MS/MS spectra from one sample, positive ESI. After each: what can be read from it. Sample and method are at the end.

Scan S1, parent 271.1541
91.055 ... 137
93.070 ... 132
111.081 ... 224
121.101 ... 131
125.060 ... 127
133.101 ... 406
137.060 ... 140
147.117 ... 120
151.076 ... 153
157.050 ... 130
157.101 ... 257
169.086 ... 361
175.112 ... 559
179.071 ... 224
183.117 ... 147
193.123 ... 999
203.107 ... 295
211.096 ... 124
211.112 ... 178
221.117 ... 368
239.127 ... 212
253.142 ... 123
C14H23O5+; most likely C14H22O5 as [M+H]+. No structure assigned. (p = 0.95). Retention 409 s.
Peaks:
- 91.055 C7H7+ loss of C7H16O5
- 93.070 C7H9+ loss of C7H14O5
- 111.081 C7H11O+ loss of C7H12O4
- 121.101 C9H13+ loss of C5H10O5
- 125.060 C7H9O2+ loss of C7H14O3
- 133.101 C10H13+ loss of C4H10O5
- 137.060 C8H9O2+ loss of C6H14O3
- 147.117 C11H15+ loss of C3H8O5
- 151.076 C9H11O2+ loss of C5H12O3
- 157.050 C7H9O4+ loss of C7H14O
- 157.101 C12H13+ loss of C2H10O5
- 169.086 C9H13O3+ loss of C5H10O2
- 175.112 C12H15O+ loss of C2H8O4
- 193.123 C12H17O2+ loss of C2H6O3
- 203.107 C13H15O2+ loss of CH8O3
- 221.117 C13H17O3+ loss of CH6O2

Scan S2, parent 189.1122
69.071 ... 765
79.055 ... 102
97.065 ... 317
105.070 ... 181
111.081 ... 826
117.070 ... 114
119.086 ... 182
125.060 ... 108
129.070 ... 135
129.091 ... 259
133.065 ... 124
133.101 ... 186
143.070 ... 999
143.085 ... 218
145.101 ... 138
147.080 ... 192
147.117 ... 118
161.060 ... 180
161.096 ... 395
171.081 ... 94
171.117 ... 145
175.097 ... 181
C9H17O4+; most likely C9H16O4 as [M+H]+. No structure assigned. (p = 0.94). Retention 418 s.
Peaks:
- 69.071 C5H9+ loss of C4H8O4
- 79.055 C6H7+ loss of C3H10O4
- 97.065 C6H9O+ loss of C3H8O3
- 105.070 C8H9+ loss of CH8O4
- 111.081 C7H11O+ loss of C2H6O3
- 117.070 C9H9+ loss of H8O4
- 125.060 C7H9O2+ loss of C2H8O2
- 129.091 C7H13O2+ loss of C2H4O2
- 143.070 C7H11O3+ loss of C2H6O
- 175.097 C8H15O4+ loss of CH2

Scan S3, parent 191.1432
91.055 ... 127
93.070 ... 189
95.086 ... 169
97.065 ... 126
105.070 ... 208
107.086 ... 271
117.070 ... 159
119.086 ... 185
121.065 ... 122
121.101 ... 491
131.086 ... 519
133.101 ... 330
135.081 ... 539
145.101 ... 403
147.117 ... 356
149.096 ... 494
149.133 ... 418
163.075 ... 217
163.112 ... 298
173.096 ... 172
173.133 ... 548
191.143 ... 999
Ion formula C13H19O+; adduct and structure open. (p = 1.00). Retention 398 s.
Peaks:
- 91.055 C7H7+ loss of C6H12O
- 93.070 C7H9+ loss of C6H10O
- 95.086 C7H11+ loss of C6H8O
- 97.065 C6H9O+ loss of C7H10
- 105.070 C8H9+ loss of C5H10O
- 107.086 C8H11+ loss of C5H8O
- 117.070 C9H9+ loss of C4H10O
- 119.086 C9H11+ loss of C4H8O
- 121.065 C8H9O+ loss of C5H10
- 121.101 C9H13+ loss of C4H6O
- 131.086 C10H11+ loss of C3H8O
- 133.101 C10H13+ loss of C3H6O
- 135.081 C9H11O+ loss of C4H8
- 145.101 C11H13+ loss of C2H6O
- 147.117 C11H15+ loss of C2H4O
- 149.096 C10H13O+ loss of C3H6
- 149.133 C11H17+ loss of C2H2O
- 163.112 C11H15O+ loss of C2H4
- 173.133 C13H17+ loss of H2O
- 191.143 precursor

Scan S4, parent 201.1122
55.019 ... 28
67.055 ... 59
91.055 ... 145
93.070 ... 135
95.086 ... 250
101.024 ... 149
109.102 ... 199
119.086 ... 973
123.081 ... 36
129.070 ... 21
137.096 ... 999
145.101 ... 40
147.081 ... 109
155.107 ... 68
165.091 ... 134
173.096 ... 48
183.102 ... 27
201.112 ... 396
Ion formula C10H17O4+; adduct and structure open. (p = 1.00). Retention 407 s.
Peaks:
- 67.055 C5H7+ loss of C5H10O4
- 91.055 C7H7+ loss of C3H10O4
- 93.070 C7H9+ loss of C3H8O4
- 95.086 C7H11+ loss of C3H6O4
- 101.024 C4H5O3+ loss of C6H12O
- 109.102 C8H13+ loss of C2H4O4
- 119.086 C9H11+ loss of CH6O4
- 137.096 C9H13O+ loss of CH2O2 + H2O
- 147.081 C10H11O+ loss of 3 H2O
- 155.107 C9H15O2+ loss of CH2O2
- 165.091 C10H13O2+ loss of 2 H2O
- 201.112 precursor

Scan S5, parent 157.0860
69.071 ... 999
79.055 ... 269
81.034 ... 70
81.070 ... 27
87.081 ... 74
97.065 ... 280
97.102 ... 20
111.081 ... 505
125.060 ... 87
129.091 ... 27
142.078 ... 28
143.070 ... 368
Ion formula C8H13O3+; adduct and structure open. (p = 1.00). Retention 417 s.
Peaks:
- 69.071 C5H9+ loss of C3H4O3
- 79.055 C6H7+ loss of C2H6O3
- 81.034 C5H5O+ loss of C3H8O2
- 87.081 C5H11O+ loss of C3H2O2
- 97.065 C6H9O+ loss of C2H4O2
- 111.081 C7H11O+ loss of CH2O2
- 125.060 C7H9O2+ loss of CH4O
- 143.070 C7H11O3+ loss of CH2

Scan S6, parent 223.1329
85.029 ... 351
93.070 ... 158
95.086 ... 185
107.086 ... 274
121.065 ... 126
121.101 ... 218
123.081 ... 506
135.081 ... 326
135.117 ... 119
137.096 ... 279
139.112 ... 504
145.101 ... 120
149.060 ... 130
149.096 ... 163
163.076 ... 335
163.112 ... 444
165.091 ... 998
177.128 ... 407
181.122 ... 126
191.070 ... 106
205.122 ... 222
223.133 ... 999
Ion formula C13H19O3+; adduct and structure open. (p = 1.00). Retention 416 s.
Peaks:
- 85.029 C4H5O2+ loss of C9H14O
- 93.070 C7H9+ loss of C6H10O3
- 95.086 C7H11+ loss of C6H8O3
- 107.086 C8H11+ loss of C5H8O3
- 121.065 C8H9O+ loss of C5H10O2
- 121.101 C9H13+ loss of C4H6O3
- 123.081 C8H11O+ loss of C5H8O2
- 135.081 C9H11O+ loss of C4H8O2
- 135.117 C10H15+ loss of C3H4O3
- 137.096 C9H13O+ loss of C4H6O2
- 139.112 C9H15O+ loss of C4H4O2
- 145.101 C11H13+ loss of C2H6O3
- 149.060 C9H9O2+ loss of C4H10O
- 149.096 C10H13O+ loss of C3H6O2
- 163.076 C10H11O2+ loss of C3H8O
- 163.112 C11H15O+ loss of C2H4O2
- 165.091 C10H13O2+ loss of C3H6O
- 177.128 C12H17O+ loss of CH2O2
- 181.122 C11H17O2+ loss of C2H2O
- 205.122 C13H17O2+ loss of H2O
- 223.133 precursor

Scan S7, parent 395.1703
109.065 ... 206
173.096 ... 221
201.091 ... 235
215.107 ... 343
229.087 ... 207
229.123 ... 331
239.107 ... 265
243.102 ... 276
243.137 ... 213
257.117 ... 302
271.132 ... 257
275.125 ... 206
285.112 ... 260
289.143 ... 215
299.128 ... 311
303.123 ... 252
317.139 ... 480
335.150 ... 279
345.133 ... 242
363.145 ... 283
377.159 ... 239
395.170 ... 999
C20H27O8+; most likely C20H26O8 as [M+H]+. No structure assigned. (p = 0.96). Retention 398 s.
Peaks:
- 109.065 C7H9O+
- 173.096 C12H13O+
- 201.091 C13H13O2+ loss of C7H14O6
- 215.107 C14H15O2+ loss of C6H12O6
- 229.087 C14H13O3+ loss of C6H14O5
- 229.123 C15H17O2+ loss of C5H10O6
- 243.102 C15H15O3+ loss of C5H12O5
- 289.143 C17H21O4+ loss of C3H6O4
- 299.128 C18H19O4+ loss of C2H8O4
- 303.123 C17H19O5+ loss of C3H8O3
- 317.139 C18H21O5+ loss of C2H6O3
- 335.150 C18H23O6+ loss of C2H4O2
- 345.133 C19H21O6+ loss of CH6O2
- 363.145 C19H23O7+ loss of CH4O
- 395.170 precursor

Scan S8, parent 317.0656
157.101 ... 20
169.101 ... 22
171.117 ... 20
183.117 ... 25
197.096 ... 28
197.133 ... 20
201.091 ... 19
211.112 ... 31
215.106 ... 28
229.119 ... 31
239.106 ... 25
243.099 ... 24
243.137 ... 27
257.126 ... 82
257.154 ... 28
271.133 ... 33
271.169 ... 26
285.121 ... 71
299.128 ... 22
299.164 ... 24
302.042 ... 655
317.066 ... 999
Ion formula C16H13O7+; adduct and structure open. (p = 0.99). Retention 419 s.
Peaks:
- 302.042 C15H10O7+•
- 317.066 precursor

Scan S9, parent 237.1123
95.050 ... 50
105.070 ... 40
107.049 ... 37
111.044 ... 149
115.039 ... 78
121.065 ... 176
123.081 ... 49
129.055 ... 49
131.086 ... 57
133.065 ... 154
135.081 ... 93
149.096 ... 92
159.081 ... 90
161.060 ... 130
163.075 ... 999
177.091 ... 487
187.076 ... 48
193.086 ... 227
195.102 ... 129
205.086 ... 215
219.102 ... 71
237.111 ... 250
Ion formula C13H17O4+; adduct and structure open. (p = 1.00). Retention 396 s.
Peaks:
- 95.050 C6H7O+ loss of C7H10O3
- 105.070 C8H9+ loss of C5H8O4
- 111.044 C6H7O2+ loss of C7H10O2
- 115.039 C5H7O3+ loss of C8H10O
- 121.065 C8H9O+ loss of C5H8O3
- 123.081 C8H11O+ loss of C5H6O3
- 129.055 C6H9O3+ loss of C7H8O
- 131.086 C10H11+ loss of C3H6O4
- 133.065 C9H9O+ loss of C4H8O3
- 135.081 C9H11O+ loss of C4H6O3
- 149.096 C10H13O+ loss of C3H4O3
- 159.081 C11H11O+ loss of C2H6O3
- 161.060 C10H9O2+ loss of C3H8O2
- 163.075 C10H11O2+ loss of C3H6O2
- 177.091 C11H13O2+ loss of C2H4O2
- 187.076 C12H11O2+ loss of CH6O2
- 193.086 C11H13O3+ loss of C2H4O
- 195.102 C11H15O3+ loss of C2H2O
- 205.086 C12H13O3+ loss of CH4O
- 219.102 C13H15O3+ loss of H2O
- 237.111 precursor

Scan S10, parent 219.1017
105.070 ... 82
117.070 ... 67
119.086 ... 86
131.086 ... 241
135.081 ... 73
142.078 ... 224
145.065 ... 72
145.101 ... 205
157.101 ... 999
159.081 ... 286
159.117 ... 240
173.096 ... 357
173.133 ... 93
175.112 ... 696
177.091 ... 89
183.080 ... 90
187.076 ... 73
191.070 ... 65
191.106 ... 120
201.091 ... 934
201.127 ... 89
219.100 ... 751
Unassigned. Retention 403 s.

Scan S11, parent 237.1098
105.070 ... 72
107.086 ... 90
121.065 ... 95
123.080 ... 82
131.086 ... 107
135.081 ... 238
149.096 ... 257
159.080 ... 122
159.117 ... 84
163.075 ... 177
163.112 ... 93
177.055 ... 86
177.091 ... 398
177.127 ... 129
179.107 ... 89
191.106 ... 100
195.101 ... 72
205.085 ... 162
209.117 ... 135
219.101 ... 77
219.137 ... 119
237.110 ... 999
C11H18NaO4+; most likely C11H18O4 as [M+Na]+. No structure assigned. This ion alone may not settle the call. (p = 0.91). Retention 410 s.
Peaks:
- 105.070 C8H9+ loss of C3H9NaO4
- 107.086 C8H11+ loss of C3H7NaO4
- 121.065 C8H9O+ loss of C3H9NaO3
- 123.080 C8H11O+ loss of C3H7NaO3
- 131.086 C10H11+ loss of CH7NaO4
- 135.081 C9H11O+ loss of C2H7NaO3
- 149.096 C10H13O+ loss of CH5NaO3
- 159.080 C11H11O+ loss of H7NaO3
- 163.075 C10H11O2+ loss of CH7NaO2
- 163.112 C11H15O+ loss of H3NaO3
- 177.091 C11H13O2+ loss of H5NaO2
- 179.107 C11H15O2+ loss of H3NaO2
- 195.101 C11H15O3+ loss of H3NaO
- 237.110 precursor

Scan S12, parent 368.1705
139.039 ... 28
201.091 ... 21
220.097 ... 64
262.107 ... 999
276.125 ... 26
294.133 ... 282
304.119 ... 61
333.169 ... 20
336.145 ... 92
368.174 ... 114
Ion formula C18H26NO7+; adduct and structure open. (p = 1.00). Retention 418 s.
Peaks:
- 220.097 C12H14NO3+ loss of C6H12O4
- 262.107 C14H16NO4+ loss of C4H10O3
- 304.119 C16H18NO5+ loss of C2H8O2
- 336.145 C17H22NO6+ loss of CH4O
- 368.174 precursor

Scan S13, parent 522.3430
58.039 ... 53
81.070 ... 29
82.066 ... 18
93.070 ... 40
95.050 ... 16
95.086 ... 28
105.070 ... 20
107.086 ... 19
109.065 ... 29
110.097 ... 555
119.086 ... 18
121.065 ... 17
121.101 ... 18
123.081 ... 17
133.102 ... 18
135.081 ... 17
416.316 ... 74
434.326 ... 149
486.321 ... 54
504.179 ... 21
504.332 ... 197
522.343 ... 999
Ion formula C29H48NO7+; adduct and structure open. (p = 0.99). Retention 417 s.
Peaks:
- 81.070 C6H9+
- 93.070 C7H9+
- 95.086 C7H11+
- 109.065 C7H9O+
- 110.097 C7H12N+
- 504.332 C29H46NO6+ loss of H2O
- 522.343 precursor

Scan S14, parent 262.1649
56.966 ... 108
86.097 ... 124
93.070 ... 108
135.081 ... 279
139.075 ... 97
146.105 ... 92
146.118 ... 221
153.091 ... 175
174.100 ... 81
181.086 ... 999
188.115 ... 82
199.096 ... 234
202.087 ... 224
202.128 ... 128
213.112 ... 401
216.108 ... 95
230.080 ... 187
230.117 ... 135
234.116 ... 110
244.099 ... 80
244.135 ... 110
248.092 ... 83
Ion formula C12H24NO5+; adduct and structure open. This ion alone may not settle the call. (p = 0.97). Retention 412 s.
Peaks:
- 93.070 C7H9+ loss of C5H15NO5
- 135.081 C9H11O+ loss of C3H13NO4
- 139.075 C8H11O2+ loss of C4H13NO3
- 153.091 C9H13O2+ loss of C3H11NO3
- 181.086 C10H13O3+ loss of C2H11NO2
- 199.096 C10H15O4+ loss of C2H9NO
- 213.112 C11H17O4+ loss of CH7NO

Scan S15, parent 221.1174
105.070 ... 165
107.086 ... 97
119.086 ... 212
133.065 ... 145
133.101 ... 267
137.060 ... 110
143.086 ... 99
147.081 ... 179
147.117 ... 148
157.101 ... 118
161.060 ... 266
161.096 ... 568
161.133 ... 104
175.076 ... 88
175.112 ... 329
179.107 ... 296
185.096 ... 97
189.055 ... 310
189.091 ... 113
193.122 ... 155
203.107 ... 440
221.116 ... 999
No confident match or formula. Retention 399 s.

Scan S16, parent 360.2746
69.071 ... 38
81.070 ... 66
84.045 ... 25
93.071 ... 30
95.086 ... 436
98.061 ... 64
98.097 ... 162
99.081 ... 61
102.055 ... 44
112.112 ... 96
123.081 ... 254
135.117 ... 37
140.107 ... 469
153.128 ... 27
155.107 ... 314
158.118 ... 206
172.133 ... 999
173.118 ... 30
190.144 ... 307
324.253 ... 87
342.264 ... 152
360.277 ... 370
C19H38NO5+; most likely C19H37NO5 as [M+H]+. No structure assigned. (p = 0.97). Retention 403 s.
Peaks:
- 81.070 C6H9+
- 95.086 C7H11+
- 98.061 C5H8NO+
- 98.097 C6H12N+
- 99.081 C6H11O+
- 102.055 C4H8NO2+
- 112.112 C7H14N+
- 123.081 C8H11O+
- 140.107 C8H14NO+
- 155.107 C9H15O2+
- 158.118 C8H16NO2+
- 172.133 C9H18NO2+ loss of C10H20O3
- 190.144 C9H20NO3+ loss of C10H18O2
- 324.253 C19H34NO3+ loss of 2 H2O
- 342.264 C19H36NO4+ loss of H2O
- 360.277 precursor

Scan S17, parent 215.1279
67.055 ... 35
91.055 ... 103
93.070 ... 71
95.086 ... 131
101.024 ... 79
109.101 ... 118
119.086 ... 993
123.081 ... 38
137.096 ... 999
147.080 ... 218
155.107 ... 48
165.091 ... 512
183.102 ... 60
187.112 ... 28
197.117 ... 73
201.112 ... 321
Ion formula C11H19O4+; adduct and structure open. (p = 1.00). Retention 406 s.
Peaks:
- 91.055 C7H7+ loss of C4H12O4
- 93.070 C7H9+ loss of C4H10O4
- 95.086 C7H11+ loss of C4H8O4
- 101.024 C4H5O3+ loss of C7H14O
- 109.101 C8H13+ loss of C3H6O4
- 119.086 C9H11+ loss of C2H8O4
- 137.096 C9H13O+ loss of C2H6O3
- 147.080 C10H11O+ loss of CH8O3
- 155.107 C9H15O2+ loss of C2H4O2
- 165.091 C10H13O2+ loss of CH6O2
- 183.102 C10H15O3+ loss of CH4O
- 197.117 C11H17O3+ loss of H2O
- 201.112 C10H17O4+ loss of CH2

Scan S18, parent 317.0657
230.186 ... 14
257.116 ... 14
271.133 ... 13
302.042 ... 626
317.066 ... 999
Ion formula C16H13O7+; adduct and structure open. (p = 1.00). Retention 395 s.
Peaks:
- 302.042 C15H10O7+•
- 317.066 precursor

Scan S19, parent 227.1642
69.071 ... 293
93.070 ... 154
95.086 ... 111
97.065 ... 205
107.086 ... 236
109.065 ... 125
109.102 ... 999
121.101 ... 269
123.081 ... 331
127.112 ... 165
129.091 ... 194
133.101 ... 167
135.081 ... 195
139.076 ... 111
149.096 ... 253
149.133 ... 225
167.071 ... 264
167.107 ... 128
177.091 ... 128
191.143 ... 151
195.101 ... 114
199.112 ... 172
C13H23O3+; most likely C13H22O3 as [M+H]+. No structure assigned. (p = 0.92). Retention 398 s.
Peaks:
- 69.071 C5H9+ loss of C8H14O3
- 93.070 C7H9+ loss of C6H14O3
- 95.086 C7H11+ loss of C6H12O3
- 97.065 C6H9O+ loss of C7H14O2
- 107.086 C8H11+ loss of C5H12O3
- 109.065 C7H9O+ loss of C6H14O2
- 109.102 C8H13+ loss of C5H10O3
- 121.101 C9H13+ loss of C4H10O3
- 123.081 C8H11O+ loss of C5H12O2
- 127.112 C8H15O+ loss of C5H8O2
- 129.091 C7H13O2+ loss of C6H10O
- 133.101 C10H13+ loss of C3H10O3
- 139.076 C8H11O2+ loss of C5H12O
- 149.096 C10H13O+ loss of C3H10O2
- 149.133 C11H17+ loss of C2H6O3
- 167.107 C10H15O2+ loss of C3H8O
- 191.143 C13H19O+ loss of 2 H2O

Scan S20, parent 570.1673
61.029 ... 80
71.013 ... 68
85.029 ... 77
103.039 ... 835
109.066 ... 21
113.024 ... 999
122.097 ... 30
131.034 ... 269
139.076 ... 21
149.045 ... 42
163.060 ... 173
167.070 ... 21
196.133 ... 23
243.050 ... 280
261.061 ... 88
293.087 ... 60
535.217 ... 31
C21H32NO17+; most likely C21H28O17 as [M+NH4]+. No structure assigned. Class: Carboxylic acids and derivatives. (p = 0.90). Retention 413 s.
Peaks:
- 61.029 C2H5O2+
- 71.013 C3H3O2+
- 85.029 C4H5O2+
- 103.039 C4H7O3+
- 113.024 C5H5O3+
- 131.034 C5H7O4+
- 149.045 C5H9O5+
- 163.060 C6H11O5+
- 243.050 C10H11O7+
- 261.061 C10H13O8+
- 293.087 C11H17O9+

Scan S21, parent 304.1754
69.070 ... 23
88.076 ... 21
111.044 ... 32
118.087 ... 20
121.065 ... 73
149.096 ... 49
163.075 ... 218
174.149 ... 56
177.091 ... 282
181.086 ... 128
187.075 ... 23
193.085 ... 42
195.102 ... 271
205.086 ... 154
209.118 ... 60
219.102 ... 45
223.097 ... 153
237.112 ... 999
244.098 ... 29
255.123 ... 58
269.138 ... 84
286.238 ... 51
C14H26NO6+; most likely C14H22O6 as [M+NH4]+. No structure assigned. (p = 0.98). Retention 397 s.
Peaks:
- 121.065 C8H9O+ loss of C6H17NO5
- 149.096 C10H13O+ loss of C4H13NO5
- 163.075 C10H11O2+ loss of C4H15NO4
- 174.149 C9H20NO2+ loss of C5H6O4
- 177.091 C11H13O2+ loss of C3H13NO4
- 195.102 C11H15O3+ loss of C3H11NO3
- 205.086 C12H13O3+ loss of C2H13NO3
- 209.118 C12H17O3+ loss of C2H9NO3
- 219.102 C13H15O3+ loss of CH11NO3
- 223.097 C12H15O4+ loss of C2H11NO2
- 237.112 C13H17O4+ loss of CH9NO2
- 255.123 C13H19O5+ loss of CH7NO

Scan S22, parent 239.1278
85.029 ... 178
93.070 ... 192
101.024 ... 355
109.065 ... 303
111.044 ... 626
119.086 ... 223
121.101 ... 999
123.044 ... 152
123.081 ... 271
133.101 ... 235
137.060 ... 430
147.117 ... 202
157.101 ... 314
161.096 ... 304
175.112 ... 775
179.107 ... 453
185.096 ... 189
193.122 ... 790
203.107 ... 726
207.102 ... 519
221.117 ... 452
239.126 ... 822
Not annotated. Retention 416 s.

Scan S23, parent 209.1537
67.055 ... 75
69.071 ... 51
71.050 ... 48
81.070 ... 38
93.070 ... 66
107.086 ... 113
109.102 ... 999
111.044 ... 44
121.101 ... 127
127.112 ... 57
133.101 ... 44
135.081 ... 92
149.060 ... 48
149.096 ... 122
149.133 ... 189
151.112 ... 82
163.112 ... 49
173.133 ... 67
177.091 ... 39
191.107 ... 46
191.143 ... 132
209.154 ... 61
Ion formula C13H21O2+; adduct and structure open. (p = 1.00). Retention 397 s.
Peaks:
- 67.055 C5H7+ loss of C8H14O2
- 69.071 C5H9+ loss of C8H12O2
- 71.050 C4H7O+ loss of C9H14O
- 93.070 C7H9+ loss of C6H12O2
- 107.086 C8H11+ loss of C5H10O2
- 109.102 C8H13+ loss of C5H8O2
- 111.044 C6H7O2+ loss of C7H14
- 121.101 C9H13+ loss of C4H8O2
- 127.112 C8H15O+ loss of C5H6O
- 133.101 C10H13+ loss of C3H8O2
- 135.081 C9H11O+ loss of C4H10O
- 149.096 C10H13O+ loss of C3H8O
- 149.133 C11H17+ loss of C2H4O2
- 151.112 C10H15O+ loss of C3H6O
- 163.112 C11H15O+ loss of C2H6O
- 173.133 C13H17+ loss of 2 H2O
- 191.143 C13H19O+ loss of H2O
- 209.154 precursor

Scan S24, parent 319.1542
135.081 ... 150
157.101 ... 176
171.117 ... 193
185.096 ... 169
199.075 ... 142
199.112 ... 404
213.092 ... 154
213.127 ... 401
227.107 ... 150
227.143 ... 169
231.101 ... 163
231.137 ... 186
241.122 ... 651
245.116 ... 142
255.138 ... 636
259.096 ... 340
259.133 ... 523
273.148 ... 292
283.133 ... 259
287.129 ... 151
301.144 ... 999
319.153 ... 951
Ion formula C18H23O5+; adduct and structure open. (p = 1.00). Retention 414 s.
Peaks:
- 135.081 C9H11O+ loss of C9H12O4
- 157.101 C12H13+ loss of C6H10O5
- 171.117 C13H15+ loss of C5H8O5
- 185.096 C13H13O+ loss of C5H10O4
- 199.075 C13H11O2+ loss of C5H12O3
- 199.112 C14H15O+ loss of C4H8O4
- 213.092 C14H13O2+ loss of C4H10O3
- 213.127 C15H17O+ loss of C3H6O4
- 227.107 C15H15O2+ loss of C3H8O3
- 231.101 C14H15O3+ loss of C4H8O2
- 241.122 C16H17O2+ loss of C2H6O3
- 255.138 C17H19O2+ loss of CH2O2 + H2O
- 259.096 C15H15O4+ loss of C3H8O
- 259.133 C16H19O3+ loss of C2H4O2
- 283.133 C18H19O3+ loss of 2 H2O
- 287.129 C17H19O4+ loss of CH4O
- 301.144 C18H21O4+ loss of H2O
- 319.153 precursor

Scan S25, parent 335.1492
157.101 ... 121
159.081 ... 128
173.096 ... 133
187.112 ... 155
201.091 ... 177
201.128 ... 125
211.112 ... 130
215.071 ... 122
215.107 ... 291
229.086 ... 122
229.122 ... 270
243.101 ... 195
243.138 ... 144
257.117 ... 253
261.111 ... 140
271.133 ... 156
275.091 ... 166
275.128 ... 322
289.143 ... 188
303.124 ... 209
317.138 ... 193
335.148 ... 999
Unknown. Retention 402 s.

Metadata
Source given for the study: dissolved organic matter
Acquired on: Q Exactive Plus
Preparation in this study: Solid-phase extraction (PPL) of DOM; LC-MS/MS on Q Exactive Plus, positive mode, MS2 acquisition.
Sample: material: dissolved organic matter, PPL extract
Data set: NIOZ data for DOM interlaboratory study
Tags: NIOZ DOM interlaboratory study data
Accession: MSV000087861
